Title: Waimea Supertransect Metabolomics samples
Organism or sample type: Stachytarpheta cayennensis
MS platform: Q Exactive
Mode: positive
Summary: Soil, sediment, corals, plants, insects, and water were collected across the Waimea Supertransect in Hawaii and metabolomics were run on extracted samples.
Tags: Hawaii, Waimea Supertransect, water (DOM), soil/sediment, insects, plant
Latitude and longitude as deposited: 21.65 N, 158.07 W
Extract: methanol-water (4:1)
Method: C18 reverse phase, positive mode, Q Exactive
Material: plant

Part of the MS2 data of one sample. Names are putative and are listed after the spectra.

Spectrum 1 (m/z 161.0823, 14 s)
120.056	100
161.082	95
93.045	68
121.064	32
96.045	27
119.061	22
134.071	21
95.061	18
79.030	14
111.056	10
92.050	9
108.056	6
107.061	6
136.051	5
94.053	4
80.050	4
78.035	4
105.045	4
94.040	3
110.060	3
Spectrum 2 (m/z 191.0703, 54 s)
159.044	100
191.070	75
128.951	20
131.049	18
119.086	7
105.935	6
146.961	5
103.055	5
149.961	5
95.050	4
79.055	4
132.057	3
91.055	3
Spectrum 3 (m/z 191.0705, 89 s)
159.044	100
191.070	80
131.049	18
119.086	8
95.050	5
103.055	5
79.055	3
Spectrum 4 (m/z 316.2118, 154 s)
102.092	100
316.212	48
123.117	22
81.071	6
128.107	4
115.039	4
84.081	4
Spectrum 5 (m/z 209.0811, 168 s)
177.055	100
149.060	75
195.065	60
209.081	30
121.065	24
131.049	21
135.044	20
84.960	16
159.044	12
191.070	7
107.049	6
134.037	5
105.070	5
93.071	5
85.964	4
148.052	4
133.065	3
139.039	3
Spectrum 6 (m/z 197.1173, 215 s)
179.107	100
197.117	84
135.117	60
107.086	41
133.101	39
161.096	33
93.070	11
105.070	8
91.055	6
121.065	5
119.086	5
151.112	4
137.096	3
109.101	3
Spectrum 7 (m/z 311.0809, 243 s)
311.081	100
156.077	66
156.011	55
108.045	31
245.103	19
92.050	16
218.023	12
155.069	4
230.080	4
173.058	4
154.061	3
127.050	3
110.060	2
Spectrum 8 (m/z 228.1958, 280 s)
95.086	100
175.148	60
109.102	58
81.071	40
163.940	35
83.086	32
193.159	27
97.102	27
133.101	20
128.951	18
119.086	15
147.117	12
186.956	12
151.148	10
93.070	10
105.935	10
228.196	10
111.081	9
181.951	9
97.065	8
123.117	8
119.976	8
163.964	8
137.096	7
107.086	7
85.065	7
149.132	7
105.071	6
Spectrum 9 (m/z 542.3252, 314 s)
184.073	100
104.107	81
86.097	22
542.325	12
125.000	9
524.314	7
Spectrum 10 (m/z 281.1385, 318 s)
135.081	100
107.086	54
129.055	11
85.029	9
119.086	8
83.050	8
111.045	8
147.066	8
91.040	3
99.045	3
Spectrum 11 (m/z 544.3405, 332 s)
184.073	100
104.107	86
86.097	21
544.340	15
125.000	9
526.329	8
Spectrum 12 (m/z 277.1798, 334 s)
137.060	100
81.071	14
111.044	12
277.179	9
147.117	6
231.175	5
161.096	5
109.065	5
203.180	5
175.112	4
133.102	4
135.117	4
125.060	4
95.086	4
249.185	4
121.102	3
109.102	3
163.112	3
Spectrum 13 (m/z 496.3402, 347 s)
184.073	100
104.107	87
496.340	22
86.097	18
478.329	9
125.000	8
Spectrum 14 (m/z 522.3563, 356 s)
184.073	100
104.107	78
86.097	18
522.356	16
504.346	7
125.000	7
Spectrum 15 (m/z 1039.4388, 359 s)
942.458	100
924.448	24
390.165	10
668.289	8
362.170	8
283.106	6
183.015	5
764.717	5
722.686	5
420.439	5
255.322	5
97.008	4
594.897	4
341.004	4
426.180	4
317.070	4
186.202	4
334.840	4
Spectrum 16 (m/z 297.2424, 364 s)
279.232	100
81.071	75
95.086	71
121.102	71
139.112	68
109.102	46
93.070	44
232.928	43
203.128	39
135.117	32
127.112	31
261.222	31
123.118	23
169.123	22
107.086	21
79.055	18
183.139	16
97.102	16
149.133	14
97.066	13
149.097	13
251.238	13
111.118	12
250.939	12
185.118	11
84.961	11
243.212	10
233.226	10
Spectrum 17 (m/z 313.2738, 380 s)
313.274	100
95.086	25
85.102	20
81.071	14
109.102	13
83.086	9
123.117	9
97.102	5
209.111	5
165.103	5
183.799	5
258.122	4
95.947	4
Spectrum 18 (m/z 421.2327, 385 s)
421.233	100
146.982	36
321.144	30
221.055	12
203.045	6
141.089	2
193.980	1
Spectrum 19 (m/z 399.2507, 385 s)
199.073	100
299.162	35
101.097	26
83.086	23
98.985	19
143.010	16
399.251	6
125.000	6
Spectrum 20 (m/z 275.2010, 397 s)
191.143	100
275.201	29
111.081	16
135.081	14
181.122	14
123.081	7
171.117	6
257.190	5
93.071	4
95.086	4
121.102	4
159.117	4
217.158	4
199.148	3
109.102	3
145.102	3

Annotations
1 (161.0823): Composition C8H9N4+; not identified further.
Peaks: 161.082 = C8H9N4+ precursor; 134.071 = C7H8N3+ (loss of HCN); 121.064 = C6H7N3+•; 120.056 = C6H6N3+ (loss of C2H3N); 119.061 = C7H7N2+ (loss of CH2N2); 108.056 = C5H6N3+ (loss of C3H3N); 107.061 = C6H7N2+ (loss of C2H2N2); 95.061 = C5H7N2+ (loss of C3H2N2); 93.045 = C5H5N2+ (loss of C3H4N2); 92.050 = C6H6N+ (loss of C2H3N3); 80.050 = C5H6N+ (loss of C3H3N3); 79.030 = C4H3N2+ (loss of C4H6N2)
2 (191.0703): Composition C11H11O3+; not identified further.
Peaks: 191.070 = C11H11O3+ precursor; 159.044 = C10H7O2+ (loss of CH4O); 131.049 = C9H7O+ (loss of C2H4O2); 119.086 = C9H11+ (loss of C2O3); 103.055 = C8H7+ (loss of C3H4O3); 95.050 = C6H7O+ (loss of C5H4O2)
3 (191.0705): Composition C11H11O3+; not identified further.
Peaks: 191.070 = C11H11O3+ precursor; 159.044 = C10H7O2+ (loss of CH4O); 131.049 = C9H7O+ (loss of C2H4O2); 119.086 = C9H11+ (loss of C2O3); 103.055 = C8H7+ (loss of C3H4O3); 95.050 = C6H7O+ (loss of C5H4O2)
4 (316.2118): Likely formula C16H29NO5 ([M+H]+, ion C16H30NO5+). Class: Fatty Acyls.
Possible structures for C16H29NO5 [M+H]+ (probability): COC(=O)CCC(=O)OCCN1C(C)(C)CC(O)CC1(C)C: 11%; CC1(C)CC(OC(=O)CCCC(=O)O)CC(C)(C)N1CCO (in silico): 3%; COC(=O)CCC(=O)OC1CC(C)(C)N(CCO)C(C)(C)C1 (in silico): 3%; other: 83%
Peaks: 316.212 = C16H30NO5+ precursor; 128.107 = C7H14NO+ (loss of C9H16O4); 123.117 = C9H15+ (loss of C7H15NO5); 102.092 = C5H12NO+; 81.071 = C6H9+
5 (209.0811): Composition C11H13O4+; not identified further.
Peaks: 209.081 = C11H13O4+ precursor; 195.065 = C10H11O4+ (loss of CH2); 191.070 = C11H11O3+ (loss of H2O); 177.055 = C10H9O3+ (loss of CH4O); 159.044 = C10H7O2+ (loss of CH6O2); 149.060 = C9H9O2+ (loss of C2H4O2); 135.044 = C8H7O2+ (loss of C3H6O2); 131.049 = C9H7O+ (loss of C2H6O3); 121.065 = C8H9O+ (loss of C3H4O3); 107.049 = C7H7O+ (loss of C4H6O3); 105.070 = C8H9+ (loss of C3H4O4); 93.071 = C7H9+ (loss of C4H4O4)
6 (197.1173): [M+H]+ of Loliolide (C11H16O3); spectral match. CC1(C)CC(O)CC2(C)OC(=O)C=C12. Class: Benzofurans.
Peaks: 197.117 = C11H17O3+ precursor; 179.107 = C11H15O2+ (loss of H2O); 161.096 = C11H13O+ (loss of 2 H2O); 151.112 = C10H15O+ (loss of CH2O2); 137.096 = C9H13O+ (loss of C2H4O2); 135.117 = C10H15+ (loss of CH2O3); 133.101 = C10H13+ (loss of CH2O2 + H2O); 121.065 = C8H9O+ (loss of C3H8O2); 119.086 = C9H11+ (loss of C2H6O3); 109.101 = C8H13+ (loss of C3H4O3); 107.086 = C8H11+ (loss of C3H6O3); 105.070 = C8H9+ (loss of C3H8O3); 93.070 = C7H9+ (loss of C4H8O3); 91.055 = C7H7+ (loss of C4H10O3)
7 (311.0809): Neutral formula C12H14N4O4S ([M+H]+); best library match Sulfadimethoxine, SMILES c1(S(=O)(=O)Nc2cc(OC)nc(OC)n2)ccc(N)cc1. Class: Benzenoids / Benzene and substituted derivatives.
Peaks: 311.081 = C12H15N4O4S+ precursor; 245.103 = C12H13N4O2+ (loss of H2O2S); 218.023 = C6H8N3O4S+ from *S(=O)(=O)Nc1cc(OC)nc(OC)n1; 156.077 = C6H10N3O2+ from *Nc1cc(OC)nc(OC)n1; 156.011 = C6H6NO2S+ from *S(=O)(=O)c1ccc(N)cc1; 154.061 = C6H8N3O2+ from *Nc1cc(OC)nc(OC)n1; 127.050 = C5H7N2O2+ (loss of C7H8N2O2S); 110.060 = C6H8NO+; 108.045 = C6H6NO+; 92.050 = C6H6N+ from *c1ccc(N)cc1
8 (228.1958): Composition C13H26NO2+; not identified further. Class: Fatty Acyls.
Peaks: 228.196 = C13H26NO2+ precursor; 193.159 = C13H21O+ (loss of H2O + NH3); 175.148 = C13H19+ (loss of 2 H2O + NH3); 151.148 = C11H19+ (loss of C2H7NO2); 149.132 = C11H17+ (loss of C2H9NO2); 147.117 = C11H15+ (loss of C2H11NO2); 133.101 = C10H13+ (loss of C3H13NO2); 123.117 = C9H15+ (loss of C4H11NO2); 119.086 = C9H11+ (loss of C4H15NO2); 111.081 = C7H11O+ (loss of C6H15NO); 109.102 = C8H13+ (loss of C5H13NO2); 107.086 = C8H11+ (loss of C5H15NO2); 105.071 = C8H9+ (loss of C5H17NO2); 97.102 = C7H13+ (loss of C6H13NO2); 97.065 = C6H9O+ (loss of C7H17NO); 95.086 = C7H11+ (loss of C6H15NO2); 93.070 = C7H9+ (loss of C6H17NO2); 85.065 = C5H9O+ (loss of C8H17NO); 83.086 = C6H11+ (loss of C7H15NO2); 81.071 = C6H9+ (loss of C7H17NO2)
9 (542.3252): [M+H]+ of LPC 20:5, C28H48NO7P (rule-based lipid annotation).
Peaks: 542.325 = C28H49NO7P+ precursor; 524.314 = C28H47NO6P+ (loss of H2O); 184.073 = C5H15NO4P+; 125.000 = C2H6O4P+; 104.107 = C5H14NO+; 86.097 = C5H12N+
10 (281.1385): Composition C15H21O5+; not identified further.
Possible structures for C15H22O6 [M+H-H2O]+ (probability): Cc1ccc(C2OC(CO)C(O)C(C(O)CO)O2)cc1C: 9%; Cc1ccc(C2OCC(O)C(C(O)C(O)CO)O2)c(C)c1: 5%; other: 86%
Peaks: 147.066 = C6H11O4+ (loss of C9H10O); 135.081 = C9H11O+ (loss of C6H10O4); 129.055 = C6H9O3+ (loss of C9H12O2); 119.086 = C9H11+ (loss of C6H10O5); 111.045 = C6H7O2+ (loss of C9H14O3); 107.086 = C8H11+ (loss of C7H10O5); 85.029 = C4H5O2+ (loss of C11H16O3); 83.050 = C5H7O+ (loss of C10H14O4)
11 (544.3405): [M+H]+ of LPC 20:4, C28H50NO7P (rule-based lipid annotation).
Peaks: 544.340 = C28H51NO7P+ precursor; 184.073 = C5H15NO4P+; 125.000 = C2H6O4P+; 104.107 = C5H14NO+; 86.097 = C5H12N+
12 (277.1798): Composition C17H25O3+; not identified further.
Peaks: 277.179 = C17H25O3+ precursor; 231.175 = C16H23O+ (loss of CH2O2); 203.180 = C15H23+ (loss of C2H2O3); 175.112 = C12H15O+ (loss of C5H10O2); 161.096 = C11H13O+ (loss of C6H12O2); 147.117 = C11H15+ (loss of C6H10O3); 137.060 = C8H9O2+ (loss of C9H16O); 111.044 = C6H7O2+ (loss of C11H18O); 109.065 = C7H9O+ (loss of C10H16O2); 81.071 = C6H9+ (loss of C11H16O3)
13 (496.3402): Lipid: LPC 16:0 (C24H50NO7P, [M+H]+). Branching and the place of the chain on the backbone are not determined.
Peaks: 496.340 = C24H51NO7P+ precursor; 184.073 = C5H15NO4P+; 125.000 = C2H6O4P+; 104.107 = C5H14NO+; 86.097 = C5H12N+
14 (522.3563): [M+H]+ of LPC 18:1, C26H52NO7P (rule-based lipid annotation). The chain is known only by its carbons and double bonds.
Peaks: 522.356 = C26H53NO7P+ precursor; 504.346 = C26H51NO6P+ (loss of H2O); 184.073 = C5H15NO4P+; 125.000 = C2H6O4P+; 104.107 = C5H14NO+; 86.097 = C5H12N+
15 (1039.4388): Unassigned.
16 (297.2424): Composition C18H33O3+; not identified further.
Peaks: 279.232 = C18H31O2+ (loss of H2O); 261.222 = C18H29O+ (loss of 2 H2O); 251.238 = C17H31O+ (loss of CH2O2); 243.212 = C18H27+ (loss of 3 H2O); 233.226 = C17H29+ (loss of CH2O2 + H2O); 185.118 = C10H17O3+ (loss of C8H16); 183.139 = C11H19O2+ (loss of C7H14O); 169.123 = C10H17O2+ (loss of C8H16O); 149.133 = C11H17+ (loss of C7H16O3); 149.097 = C10H13O+ (loss of C8H20O2); 139.112 = C9H15O+ (loss of C9H18O2); 135.117 = C10H15+ (loss of C8H18O3); 127.112 = C8H15O+ (loss of C10H18O2); 123.118 = C9H15+ (loss of C9H18O3); 121.102 = C9H13+ (loss of C9H20O3); 111.118 = C8H15+ (loss of C10H18O3); 109.102 = C8H13+ (loss of C10H20O3); 107.086 = C8H11+ (loss of C10H22O3); 97.102 = C7H13+; 97.066 = C6H9O+; 95.086 = C7H11+; 93.070 = C7H9+; 81.071 = C6H9+; 79.055 = C6H7+
17 (313.2738): Composition C19H37O3+; not identified further. Class: Glycerolipids.
Peaks: 313.274 = C19H37O3+ precursor; 123.117 = C9H15+ (loss of C10H22O3); 109.102 = C8H13+; 97.102 = C7H13+; 95.086 = C7H11+; 85.102 = C6H13+; 83.086 = C6H11+; 81.071 = C6H9+
18 (421.2327): Likely formula C18H39O7P ([M+Na]+, ion C18H39NaO7P+). Class: Organic phosphoric acids and derivatives.
Possible structures for C18H39O7P [M+Na]+ (probability): Tri(butoxyethyl)phosphate, CCCCOCCOP(=O)(OCCOCCCC)OCCOCCCC: 17%; other: 83%
Peaks: 421.233 = C18H39NaO7P+ precursor; 203.045 = C6H13NaO4P+; 146.982 = C2H5NaO4P+; 141.089 = C6H14NaO2+
19 (399.2507): Putatively Tri(butoxyethyl)phosphate (C18H39O7P, [M+H]+): C(CC)COCCOP(=O)(OCCOCCCC)OCCOCCCC. Compound class: Organic acids and derivatives / Organic phosphoric acids and derivatives.
Peaks: 399.251 = C18H40O7P+ precursor; 299.162 = C12H28O6P+ from *OP(=O)(OCCOCCCC)OCCOCCCC; 199.073 = C6H16O5P+; 143.010 = C2H8O5P+; 125.000 = C2H6O4P+; 101.097 = C6H13O+ from *CCOCCCC; 98.985 = H4O4P+; 83.086 = C6H11+
20 (275.2010): Composition C18H27O2+; not identified further.
Peaks: 275.201 = C18H27O2+ precursor; 257.190 = C18H25O+ (loss of H2O); 191.143 = C13H19O+ (loss of C5H8O); 181.122 = C11H17O2+ (loss of C7H10); 171.117 = C13H15+ (loss of C5H12O2); 135.081 = C9H11O+ (loss of C9H16O); 123.081 = C8H11O+ (loss of C10H16O); 111.081 = C7H11O+ (loss of C11H16O); 95.086 = C7H11+ (loss of C11H16O2); 93.071 = C7H9+ (loss of C11H18O2)
